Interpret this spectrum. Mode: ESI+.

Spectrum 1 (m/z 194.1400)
strong (>30%): 153.1136 [C7H13N4+ (C2H3N lost)] 151.0977 [C7H11N4+ (C2H5N lost)] 176.1058 [C9H12N4+•] 124.0871 [C6H10N3+ (C3H6N2 lost)] 110.0713 [C5H8N3+ (C4H8N2 lost)] 135.0795 [C7H9N3+•] 111.0917 [C6H11N2+ (C3H5N3 lost)] 194.1430 112.0872 [C5H10N3+ (C4H6N2 lost)] 134.0714 [C7H8N3+ (C2H8N2 lost)] 175.0980 111.0798
medium (5-30%): 97.0760 [C5H9N2+ (C4H7N3 lost)] 136.0874 [C7H10N3+ (C2H6N2 lost)] 113.9639 109.0762 [C6H9N2+ (C3H7N3 lost)] 177.1134 72.0810 [C4H10N+]
Which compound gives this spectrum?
The ion is C9H16N5+. Another ion of the same compound would help confirm this. Confidence 0.98. It comes off at 287 s.

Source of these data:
Organism or sample type: Mus musculus
MS platform: Q-Exactive
Preparation in this study: Portal vein blood, C18 reversed-phase LC-MS in positive mode on a Q-Exactive.
Treatment: intermittent hypoxia (IHH)
Method: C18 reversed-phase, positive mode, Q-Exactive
Latitude and longitude as deposited: 32.84 N, 117.26 W
Time: 6 weeks
Material: portal vein blood
Genotype: LDLR knockout
Medium: high-fat diet
Project: Mouse Blood Metabolites
Keywords: Mouse, Blood
MassIVE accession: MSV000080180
